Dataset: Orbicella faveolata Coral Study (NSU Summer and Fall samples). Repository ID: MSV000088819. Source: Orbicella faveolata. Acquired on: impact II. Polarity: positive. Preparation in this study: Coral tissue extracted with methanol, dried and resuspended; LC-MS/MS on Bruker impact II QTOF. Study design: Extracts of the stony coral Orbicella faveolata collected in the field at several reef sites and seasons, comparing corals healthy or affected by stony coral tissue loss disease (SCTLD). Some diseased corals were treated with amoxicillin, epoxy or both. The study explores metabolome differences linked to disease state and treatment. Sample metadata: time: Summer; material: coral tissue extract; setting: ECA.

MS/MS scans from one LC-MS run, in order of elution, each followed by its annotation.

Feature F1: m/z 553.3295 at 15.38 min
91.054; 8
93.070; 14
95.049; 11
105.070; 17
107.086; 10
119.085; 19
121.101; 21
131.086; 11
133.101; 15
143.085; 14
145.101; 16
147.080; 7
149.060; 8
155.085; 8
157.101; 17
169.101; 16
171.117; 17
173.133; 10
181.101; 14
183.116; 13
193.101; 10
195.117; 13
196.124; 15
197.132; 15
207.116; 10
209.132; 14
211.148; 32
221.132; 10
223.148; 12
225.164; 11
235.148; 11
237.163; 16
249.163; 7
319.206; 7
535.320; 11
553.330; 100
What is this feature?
Formula only (level 4): ion C28H39F2N10+; adduct uncertain.
Assigned peaks: 91.054 C7H7+ | 93.070 C7H9+ | 105.070 C8H9+ | 107.086 C8H11+ | 119.085 C9H11+ | 121.101 C9H13+ | 131.086 C10H11+ | 133.101 C10H13+ | 145.101 C11H13+ | 147.080 C8H9N3+• | 173.133 C13H17+ | 196.124 C10H15FN3+ | 209.132 C6H15F2N6+ | 319.206 C16H24FN6+ | 553.330 C28H39F2N10+ precursor

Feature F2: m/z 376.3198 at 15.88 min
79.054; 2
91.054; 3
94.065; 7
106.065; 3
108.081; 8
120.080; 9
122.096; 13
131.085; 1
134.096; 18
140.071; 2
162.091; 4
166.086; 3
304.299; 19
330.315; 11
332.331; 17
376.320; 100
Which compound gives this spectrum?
The ion is C24H42NO2+.
Assigned peaks: 79.054 C6H7+ | 91.054 C7H7+ | 94.065 C6H8N+ | 106.065 C7H8N+ | 108.081 C7H10N+ | 120.080 C8H10N+ | 122.096 C8H12N+ | 131.085 C10H11+ | 134.096 C9H12N+ | 140.071 C7H10NO2+ | 162.091 C10H12NO+ | 166.086 C9H12NO2+ | 304.299 C21H38N+ loss of C3H4O2 | 332.331 C23H42N+ loss of CO2 | 376.320 C24H42NO2+ precursor

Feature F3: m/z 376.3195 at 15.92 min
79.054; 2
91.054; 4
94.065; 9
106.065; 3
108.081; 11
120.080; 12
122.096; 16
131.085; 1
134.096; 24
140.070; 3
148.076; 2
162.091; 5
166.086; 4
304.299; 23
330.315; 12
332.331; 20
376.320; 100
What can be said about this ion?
The ion is C24H42NO2+.
Assigned peaks: 79.054 C6H7+ | 91.054 C7H7+ | 94.065 C6H8N+ | 106.065 C7H8N+ | 108.081 C7H10N+ | 120.080 C8H10N+ | 122.096 C8H12N+ | 131.085 C10H11+ | 134.096 C9H12N+ | 140.070 C7H10NO2+ | 148.076 C9H10NO+ | 162.091 C10H12NO+ | 166.086 C9H12NO2+ | 304.299 C21H38N+ loss of C3H4O2 | 330.315 C23H40N+ loss of CH2O2 | 332.331 C23H42N+ loss of CO2 | 376.320 C24H42NO2+ precursor

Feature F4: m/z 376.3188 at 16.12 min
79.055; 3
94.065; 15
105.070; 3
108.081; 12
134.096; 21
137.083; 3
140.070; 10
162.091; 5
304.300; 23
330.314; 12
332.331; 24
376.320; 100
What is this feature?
The ion is C24H42NO2+.
Assigned peaks: 79.055 C6H7+ | 94.065 C6H8N+ | 105.070 C8H9+ | 108.081 C7H10N+ | 134.096 C9H12N+ | 137.083 C8H11NO+• | 140.070 C7H10NO2+ | 162.091 C10H12NO+ | 304.300 C21H38N+ loss of C3H4O2 | 332.331 C23H42N+ loss of CO2 | 376.320 C24H42NO2+ precursor

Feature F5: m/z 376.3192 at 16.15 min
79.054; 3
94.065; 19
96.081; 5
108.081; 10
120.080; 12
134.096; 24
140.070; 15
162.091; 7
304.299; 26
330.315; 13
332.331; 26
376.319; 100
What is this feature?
The ion is C24H42NO2+.
Assigned peaks: 79.054 C6H7+ | 94.065 C6H8N+ | 96.081 C6H10N+ | 108.081 C7H10N+ | 120.080 C8H10N+ | 134.096 C9H12N+ | 140.070 C7H10NO2+ | 162.091 C10H12NO+ | 304.299 C21H38N+ loss of C3H4O2 | 330.315 C23H40N+ loss of CH2O2 | 332.331 C23H42N+ loss of CO2 | 376.319 C24H42NO2+ precursor

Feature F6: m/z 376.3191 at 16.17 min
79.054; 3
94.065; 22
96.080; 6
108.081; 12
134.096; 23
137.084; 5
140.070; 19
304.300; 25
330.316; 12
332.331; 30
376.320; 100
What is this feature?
The ion is C24H42NO2+.
Assigned peaks: 79.054 C6H7+ | 94.065 C6H8N+ | 96.080 C6H10N+ | 108.081 C7H10N+ | 134.096 C9H12N+ | 137.084 C8H11NO+• | 140.070 C7H10NO2+ | 304.300 C21H38N+ loss of C3H4O2 | 330.316 C23H40N+ loss of CH2O2 | 332.331 C23H42N+ loss of CO2 | 376.320 C24H42NO2+ precursor

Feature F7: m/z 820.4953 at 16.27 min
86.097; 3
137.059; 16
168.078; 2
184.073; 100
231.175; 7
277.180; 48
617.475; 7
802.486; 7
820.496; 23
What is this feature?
No confident match or formula.

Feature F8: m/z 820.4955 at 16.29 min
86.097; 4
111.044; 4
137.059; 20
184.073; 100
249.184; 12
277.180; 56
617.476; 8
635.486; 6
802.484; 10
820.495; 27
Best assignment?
No confident match or formula.

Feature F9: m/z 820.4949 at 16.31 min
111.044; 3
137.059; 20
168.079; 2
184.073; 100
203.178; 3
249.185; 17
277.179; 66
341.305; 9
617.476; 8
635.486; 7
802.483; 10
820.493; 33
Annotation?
No confident match or formula.

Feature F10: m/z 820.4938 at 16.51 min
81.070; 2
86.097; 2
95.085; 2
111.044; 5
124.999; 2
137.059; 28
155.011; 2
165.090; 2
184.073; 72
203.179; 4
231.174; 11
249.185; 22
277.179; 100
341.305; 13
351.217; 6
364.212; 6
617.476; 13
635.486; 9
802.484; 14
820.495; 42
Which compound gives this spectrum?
Not annotated.

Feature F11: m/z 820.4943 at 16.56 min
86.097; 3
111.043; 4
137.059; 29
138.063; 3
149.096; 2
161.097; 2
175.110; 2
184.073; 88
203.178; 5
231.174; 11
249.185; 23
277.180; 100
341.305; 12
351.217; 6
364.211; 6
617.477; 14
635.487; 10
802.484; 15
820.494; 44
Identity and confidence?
No confident match or formula.

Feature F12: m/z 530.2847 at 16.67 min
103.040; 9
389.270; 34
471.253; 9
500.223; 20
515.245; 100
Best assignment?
Not annotated.

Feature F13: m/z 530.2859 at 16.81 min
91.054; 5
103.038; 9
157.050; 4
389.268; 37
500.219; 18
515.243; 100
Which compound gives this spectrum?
Unassigned.

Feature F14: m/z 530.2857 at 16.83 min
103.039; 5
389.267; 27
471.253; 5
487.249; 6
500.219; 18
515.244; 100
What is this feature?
Unknown.

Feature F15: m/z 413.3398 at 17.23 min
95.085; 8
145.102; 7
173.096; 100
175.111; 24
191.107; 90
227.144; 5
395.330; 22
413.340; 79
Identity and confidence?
Ion C28H45O2+, likely [M+H]+ of C28H44O2; structure open.
Assigned peaks: 95.085 C7H11+ | 145.102 C11H13+ | 173.096 C12H13O+ | 175.111 C12H15O+ | 191.107 C12H15O2+ | 413.340 C28H45O2+ precursor
Candidates for C28H44O2 [M+H]+, with the chance of each: 0.20 CC(C)C(C)CCC(C)C1CCC2C3=C(CCC21C)C1(C)CCC(O)CC1=CC3=O (in silico) | 0.80 other

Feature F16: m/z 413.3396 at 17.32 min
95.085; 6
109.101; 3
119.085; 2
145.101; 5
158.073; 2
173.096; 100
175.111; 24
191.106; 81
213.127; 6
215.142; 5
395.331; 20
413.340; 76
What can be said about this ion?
Ion C28H45O2+, likely [M+H]+ of C28H44O2; structure open.
Assigned peaks: 95.085 C7H11+ | 145.101 C11H13+ | 173.096 C12H13O+ | 175.111 C12H15O+ | 191.106 C12H15O2+ | 213.127 C15H17O+ | 395.331 C28H43O+ loss of H2O | 413.340 C28H45O2+ precursor
Candidates for C28H44O2 [M+H]+, with the chance of each: 0.20 CC(C)C(C)CCC(C)C1CCC2C3=C(CCC21C)C1(C)CCC(O)CC1=CC3=O (in silico) | 0.80 other

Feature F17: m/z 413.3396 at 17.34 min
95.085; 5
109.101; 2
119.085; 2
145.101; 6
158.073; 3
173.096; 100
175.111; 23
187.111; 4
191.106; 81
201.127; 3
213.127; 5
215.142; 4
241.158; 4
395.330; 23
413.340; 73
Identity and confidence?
Ion C28H45O2+, likely [M+H]+ of C28H44O2; structure open. Class: Steroids and steroid derivatives.
Assigned peaks: 95.085 C7H11+ | 145.101 C11H13+ | 173.096 C12H13O+ | 175.111 C12H15O+ | 191.106 C12H15O2+ | 213.127 C15H17O+ | 395.330 C28H43O+ loss of H2O | 413.340 C28H45O2+ precursor
Candidates for C28H44O2 [M+H]+, with the chance of each: 0.20 CC(C)C(C)CCC(C)C1CCC2C3=C(CCC21C)C1(C)CCC(O)CC1=CC3=O (in silico) | 0.80 other

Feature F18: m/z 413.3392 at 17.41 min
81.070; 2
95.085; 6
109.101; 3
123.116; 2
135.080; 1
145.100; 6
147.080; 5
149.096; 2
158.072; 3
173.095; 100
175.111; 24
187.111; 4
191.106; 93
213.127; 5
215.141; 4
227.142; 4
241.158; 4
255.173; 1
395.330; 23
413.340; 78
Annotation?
Ion C28H45O2+, likely [M+H]+ of C28H44O2; structure open.
Assigned peaks: 95.085 C7H11+ | 145.100 C11H13+ | 147.080 C10H11O+ | 173.095 C12H13O+ | 175.111 C12H15O+ | 187.111 C13H15O+ | 191.106 C12H15O2+ | 213.127 C15H17O+ | 241.158 C17H21O+ loss of C11H24O | 413.340 C28H45O2+ precursor
Candidates for C28H44O2 [M+H]+, with the chance of each: 0.20 CC(C)C(C)CCC(C)C1CCC2C3=C(CCC21C)C1(C)CCC(O)CC1=CC3=O (in silico) | 0.80 other
